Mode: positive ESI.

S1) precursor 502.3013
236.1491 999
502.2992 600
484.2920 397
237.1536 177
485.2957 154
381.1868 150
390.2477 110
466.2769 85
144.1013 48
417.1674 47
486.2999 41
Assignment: No confident match or formula. Observed at 4.4 min.

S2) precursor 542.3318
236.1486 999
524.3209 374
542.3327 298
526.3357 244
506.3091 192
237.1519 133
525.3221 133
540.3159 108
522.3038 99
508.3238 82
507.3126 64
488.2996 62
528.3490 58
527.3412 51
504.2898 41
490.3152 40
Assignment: Formula only (level 4): ion C28H48NO9+; adduct uncertain. Observed at 4.4 min.
Peaks:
488.2996 C28H42NO6+ (loss of 3 H2O)
506.3091 C28H44NO7+ (loss of 2 H2O)
524.3209 C28H46NO8+ (loss of H2O)
542.3327 C28H48NO9+ (precursor)

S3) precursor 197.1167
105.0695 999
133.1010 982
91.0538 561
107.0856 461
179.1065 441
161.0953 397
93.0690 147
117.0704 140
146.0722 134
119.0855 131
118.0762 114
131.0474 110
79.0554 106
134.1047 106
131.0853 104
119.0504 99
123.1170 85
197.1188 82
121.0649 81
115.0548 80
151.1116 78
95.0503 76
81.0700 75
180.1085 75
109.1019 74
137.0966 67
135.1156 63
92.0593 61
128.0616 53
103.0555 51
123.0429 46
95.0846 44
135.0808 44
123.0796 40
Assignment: [M+H]+, C11H16O3, CC1(C)CC(O)CC2(C)OC(=O)C=C12, Loliolide [level 2] A positional isomer or stereoisomer could give the same spectrum. Class: Organoheterocyclic compounds / Benzofurans. Observed at 4.6 min.
Peaks:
81.0700 C6H9+ (loss of C5H8O3)
91.0538 C7H7+ (loss of C4H10O3)
93.0690 C7H9+ (loss of C4H8O3)
95.0846 C7H11+ (loss of C4H6O3)
105.0695 C8H9+ (loss of C3H8O3)
107.0856 C8H11+ (loss of C3H6O3)
109.1019 C8H13+ (loss of C3H4O3)
115.0548 C9H7+ (loss of C2H10O3)
117.0704 C9H9+ (loss of C2H8O3)
119.0855 C9H11+ (loss of C2H6O3)
121.0649 C8H9O+ (loss of C3H8O2)
123.1170 C9H15+ (loss of C2H2O3)
131.0853 C10H11+ (loss of CH6O3)
133.1010 C10H13+ (loss of CH2O2 + H2O)
135.0808 C9H11O+ (loss of C2H6O2)
137.0966 C9H13O+ (loss of C2H4O2)
146.0722 C10H10O+•
151.1116 C10H15O+ (loss of CH2O2)
161.0953 C11H13O+ (loss of 2 H2O)
179.1065 C11H15O2+ (loss of H2O)
197.1188 C11H17O3+ (precursor)

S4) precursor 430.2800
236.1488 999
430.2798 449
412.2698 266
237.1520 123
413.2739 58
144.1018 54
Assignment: Likely formula C22H39NO7 ([M+H]+, ion C22H40NO7+). Observed at 4.6 min.
Peaks:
144.1018 C7H14NO2+
412.2698 C22H38NO6+ (loss of H2O)
430.2798 C22H40NO7+ (precursor)

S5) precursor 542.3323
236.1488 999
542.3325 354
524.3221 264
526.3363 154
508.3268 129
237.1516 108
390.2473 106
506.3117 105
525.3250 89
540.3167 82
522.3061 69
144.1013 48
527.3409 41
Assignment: Best formula C28H47NO9 as [M+H]+; not identified further. Observed at 4.8 min.
Peaks:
144.1013 C7H14NO2+
390.2473 C19H36NO7+ (loss of C9H12O2)
506.3117 C28H44NO7+ (loss of 2 H2O)
524.3221 C28H46NO8+ (loss of H2O)
542.3325 C28H48NO9+ (precursor)

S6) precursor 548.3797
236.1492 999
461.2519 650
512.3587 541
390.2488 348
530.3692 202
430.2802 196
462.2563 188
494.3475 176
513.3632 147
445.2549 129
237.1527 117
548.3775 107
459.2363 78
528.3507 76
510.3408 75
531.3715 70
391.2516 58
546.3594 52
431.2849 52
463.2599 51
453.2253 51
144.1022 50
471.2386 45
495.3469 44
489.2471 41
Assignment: Likely formula C28H53NO9 ([M+H]+, ion C28H54NO9+). Observed at 4.8 min.
Peaks:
144.1022 C7H14NO2+
390.2488 C19H36NO7+ (loss of C9H18O2)
430.2802 C22H40NO7+ (loss of C6H14O2)
494.3475 C28H48NO6+ (loss of 3 H2O)
512.3587 C28H50NO7+ (loss of 2 H2O)
530.3692 C28H52NO8+ (loss of H2O)
548.3775 C28H54NO9+ (precursor)

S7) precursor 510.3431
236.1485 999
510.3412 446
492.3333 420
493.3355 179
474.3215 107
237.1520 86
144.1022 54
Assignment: Tentative composition C28H48NO7+. Observed at 5.0 min.
Peaks:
144.1022 C7H14NO2+
474.3215 C28H44NO5+ (loss of 2 H2O)
492.3333 C28H46NO6+ (loss of H2O)
510.3412 C28H48NO7+ (precursor)

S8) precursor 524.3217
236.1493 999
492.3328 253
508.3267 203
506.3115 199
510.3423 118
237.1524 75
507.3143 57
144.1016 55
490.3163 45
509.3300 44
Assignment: Level 4: C28H46NO8+. Observed at 5.0 min.
Peaks:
144.1016 C7H14NO2+
506.3115 C28H44NO7+ (loss of H2O)

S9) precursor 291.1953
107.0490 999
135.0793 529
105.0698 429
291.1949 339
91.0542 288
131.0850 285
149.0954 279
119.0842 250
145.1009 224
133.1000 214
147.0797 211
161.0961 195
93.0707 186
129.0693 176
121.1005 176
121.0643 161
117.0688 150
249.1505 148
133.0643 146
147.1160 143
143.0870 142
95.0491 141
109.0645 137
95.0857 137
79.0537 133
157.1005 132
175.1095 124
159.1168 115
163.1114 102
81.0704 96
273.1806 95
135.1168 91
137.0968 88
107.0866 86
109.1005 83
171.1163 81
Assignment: The ion is C18H27O3+. Observed at 5.2 min.
Peaks:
79.0537 C6H7+
81.0704 C6H9+
91.0542 C7H7+
93.0707 C7H9+ (loss of C11H18O3)
95.0491 C6H7O+ (loss of C12H20O2)
95.0857 C7H11+ (loss of C11H16O3)
105.0698 C8H9+ (loss of C10H18O3)
107.0490 C7H7O+ (loss of C11H20O2)
109.0645 C7H9O+ (loss of C11H18O2)
109.1005 C8H13+ (loss of C10H14O3)
121.0643 C8H9O+ (loss of C10H18O2)
121.1005 C9H13+ (loss of C9H14O3)
129.0693 C10H9+ (loss of C8H18O3)
131.0850 C10H11+ (loss of C8H16O3)
133.0643 C9H9O+ (loss of C9H18O2)
135.1168 C10H15+ (loss of C8H12O3)
137.0968 C9H13O+ (loss of C9H14O2)
145.1009 C11H13+ (loss of C7H14O3)
147.0797 C10H11O+ (loss of C8H16O2)
147.1160 C11H15+ (loss of C7H12O3)
149.0954 C10H13O+ (loss of C8H14O2)
157.1005 C12H13+ (loss of C6H14O3)
159.1168 C12H15+ (loss of C6H12O3)
161.0961 C11H13O+ (loss of C7H14O2)
163.1114 C11H15O+ (loss of C7H12O2)
171.1163 C13H15+ (loss of C5H12O3)
291.1949 C18H27O3+ (precursor)

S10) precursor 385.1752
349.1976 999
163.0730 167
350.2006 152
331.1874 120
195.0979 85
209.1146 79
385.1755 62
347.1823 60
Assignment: Likely formula C18H31ClO5 ([M+Na]+, ion C18H31ClNaO5+). Observed at 5.3 min.
Peaks:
163.0730 C8H12NaO2+
209.1146 C10H18NaO3+ (loss of C8H13ClO2)
349.1976 C18H30NaO5+ (loss of HCl)
385.1755 C18H31ClNaO5+ (precursor)

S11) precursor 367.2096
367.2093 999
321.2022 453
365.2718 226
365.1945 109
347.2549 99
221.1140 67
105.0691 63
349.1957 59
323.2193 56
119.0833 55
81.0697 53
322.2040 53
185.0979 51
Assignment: The ion is C18H32NaO6+. Observed at 5.4 min.
Peaks:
81.0697 C6H9+
105.0691 C8H9+
221.1140 C11H18NaO3+ (loss of C7H14O3)
321.2022 C17H30NaO4+ (loss of CH2O2)
323.2193 C17H32NaO4+ (loss of CO2)
367.2093 C18H32NaO6+ (precursor)

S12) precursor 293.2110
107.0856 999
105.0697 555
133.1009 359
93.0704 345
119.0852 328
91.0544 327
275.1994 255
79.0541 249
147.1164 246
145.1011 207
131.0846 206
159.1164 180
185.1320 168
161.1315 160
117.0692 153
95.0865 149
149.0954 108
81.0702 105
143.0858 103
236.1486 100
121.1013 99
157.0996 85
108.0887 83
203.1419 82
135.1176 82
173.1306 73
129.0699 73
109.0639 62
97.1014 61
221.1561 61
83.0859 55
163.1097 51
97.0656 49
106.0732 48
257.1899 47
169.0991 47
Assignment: The ion is C18H29O3+. Class: Fatty Acyls. Observed at 5.5 min.
Peaks:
79.0541 C6H7+
81.0702 C6H9+
83.0859 C6H11+
91.0544 C7H7+
93.0704 C7H9+
95.0865 C7H11+ (loss of C11H18O3)
97.0656 C6H9O+ (loss of C12H20O2)
97.1014 C7H13+ (loss of C11H16O3)
105.0697 C8H9+ (loss of C10H20O3)
107.0856 C8H11+ (loss of C10H18O3)
109.0639 C7H9O+ (loss of C11H20O2)
117.0692 C9H9+ (loss of C9H20O3)
119.0852 C9H11+ (loss of C9H18O3)
121.1013 C9H13+ (loss of C9H16O3)
129.0699 C10H9+ (loss of C8H20O3)
131.0846 C10H11+ (loss of C8H18O3)
133.1009 C10H13+ (loss of C8H16O3)
135.1176 C10H15+ (loss of C8H14O3)
143.0858 C11H11+ (loss of C7H18O3)
145.1011 C11H13+ (loss of C7H16O3)
147.1164 C11H15+ (loss of C7H14O3)
149.0954 C10H13O+ (loss of C8H16O2)
159.1164 C12H15+ (loss of C6H14O3)
161.1315 C12H17+ (loss of C6H12O3)
257.1899 C18H25O+ (loss of 2 H2O)
275.1994 C18H27O2+ (loss of H2O)

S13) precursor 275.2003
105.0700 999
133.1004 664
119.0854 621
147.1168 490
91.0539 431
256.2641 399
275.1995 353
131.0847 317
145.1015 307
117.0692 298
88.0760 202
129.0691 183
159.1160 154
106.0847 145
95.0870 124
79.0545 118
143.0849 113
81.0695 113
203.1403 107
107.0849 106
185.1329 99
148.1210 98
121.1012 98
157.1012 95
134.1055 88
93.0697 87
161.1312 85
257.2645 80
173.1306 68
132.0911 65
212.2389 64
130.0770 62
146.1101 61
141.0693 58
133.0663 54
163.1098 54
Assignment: The ion is C18H27O2+. Class: Fatty Acyls. Co-elutes with S12, which gives this ion as a fragment: possibly formed in the source. Observed at 5.5 min.
Peaks:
79.0545 C6H7+ (loss of C12H20O2)
81.0695 C6H9+ (loss of C12H18O2)
91.0539 C7H7+ (loss of C11H20O2)
93.0697 C7H9+ (loss of C11H18O2)
105.0700 C8H9+ (loss of C10H18O2)
107.0849 C8H11+ (loss of C10H16O2)
117.0692 C9H9+ (loss of C9H18O2)
119.0854 C9H11+ (loss of C9H16O2)
121.1012 C9H13+ (loss of C9H14O2)
129.0691 C10H9+ (loss of C8H18O2)
131.0847 C10H11+ (loss of C8H16O2)
133.1004 C10H13+ (loss of C8H14O2)
141.0693 C11H9+ (loss of C7H18O2)
143.0849 C11H11+ (loss of C7H16O2)
145.1015 C11H13+ (loss of C7H14O2)
147.1168 C11H15+ (loss of C7H12O2)
157.1012 C12H13+ (loss of C6H14O2)
159.1160 C12H15+ (loss of C6H12O2)
185.1329 C14H17+ (loss of C4H10O2)
275.1995 C18H27O2+ (precursor)

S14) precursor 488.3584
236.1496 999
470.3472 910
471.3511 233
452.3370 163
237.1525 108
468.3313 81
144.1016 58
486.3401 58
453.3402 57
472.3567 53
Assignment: Tentative composition C26H50NO7+. Observed at 5.6 min.
Peaks:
144.1016 C7H14NO2+
452.3370 C26H46NO5+ (loss of 2 H2O)
470.3472 C26H48NO6+ (loss of H2O)

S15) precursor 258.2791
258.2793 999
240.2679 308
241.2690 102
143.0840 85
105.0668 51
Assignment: The ion is C16H36NO+. Observed at 6.2 min.
Candidates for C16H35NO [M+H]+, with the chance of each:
16-aminohexadecan-1-ol, NCCCCCCCCCCCCCCCCO (24%)
1-aminohexadecan-2-ol, CCCCCCCCCCCCCCC(O)CN (5%)
something else (71%)
Peaks:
240.2679 C16H34N+ (loss of H2O)
258.2793 C16H36NO+ (precursor)

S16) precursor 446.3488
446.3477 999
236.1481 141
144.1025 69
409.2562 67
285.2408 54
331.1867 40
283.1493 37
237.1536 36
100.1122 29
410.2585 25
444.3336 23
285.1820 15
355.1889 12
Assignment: Level 3: LDGTS 14:0 | C24H47NO6 | [M+H]+. Branching and the place of the chain on the backbone are not determined. Observed at 6.2 min.
Peaks:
100.1122 C6H14N+
144.1025 C7H14NO2+
446.3477 C24H48NO6+ (precursor)

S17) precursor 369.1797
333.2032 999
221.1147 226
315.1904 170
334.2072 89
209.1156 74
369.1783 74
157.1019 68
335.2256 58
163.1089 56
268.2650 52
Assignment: Likely formula C18H31ClO4 ([M+Na]+, ion C18H31ClNaO4+). Observed at 6.2 min.
Peaks:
157.1019 C12H13+
163.1089 C9H16NaO+
209.1156 C10H18NaO3+ (loss of C8H13ClO)
221.1147 C11H18NaO3+ (loss of C7H13ClO)
333.2032 C18H30NaO4+ (loss of HCl)
369.1783 C18H31ClNaO4+ (precursor)

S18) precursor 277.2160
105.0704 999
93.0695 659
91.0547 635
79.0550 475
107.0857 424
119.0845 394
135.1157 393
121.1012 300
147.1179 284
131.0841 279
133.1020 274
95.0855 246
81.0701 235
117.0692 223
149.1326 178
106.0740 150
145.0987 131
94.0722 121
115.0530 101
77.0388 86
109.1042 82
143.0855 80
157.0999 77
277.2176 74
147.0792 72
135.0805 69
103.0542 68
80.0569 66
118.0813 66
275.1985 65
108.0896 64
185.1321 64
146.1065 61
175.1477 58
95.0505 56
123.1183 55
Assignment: The ion is C18H29O2+. Observed at 6.4 min.
Peaks:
77.0388 C6H5+
79.0550 C6H7+ (loss of C12H22O2)
81.0701 C6H9+ (loss of C12H20O2)
91.0547 C7H7+ (loss of C11H22O2)
93.0695 C7H9+ (loss of C11H20O2)
95.0855 C7H11+ (loss of C11H18O2)
103.0542 C8H7+ (loss of C10H22O2)
105.0704 C8H9+ (loss of C10H20O2)
107.0857 C8H11+ (loss of C10H18O2)
117.0692 C9H9+ (loss of C9H20O2)
119.0845 C9H11+ (loss of C9H18O2)
121.1012 C9H13+ (loss of C9H16O2)
133.1020 C10H13+ (loss of C8H16O2)
135.0805 C9H11O+ (loss of C9H18O)
143.0855 C11H11+ (loss of C7H18O2)
149.1326 C11H17+ (loss of C7H12O2)
175.1477 C13H19+ (loss of C5H10O2)
277.2176 C18H29O2+ (precursor)

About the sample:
The study covers: Ulva, Gracilaria, Asparagopsis, Halymenia
MS platform: maXis
Preparation in this study: 50% methanol/water extracts of dried seaweed; LC-MS/MS on a Bruker maXis qTOF.
Material: seaweed thallus
Extract: 50% methanol/water
Study: Macroalgae samples from Kona, HI
Accession: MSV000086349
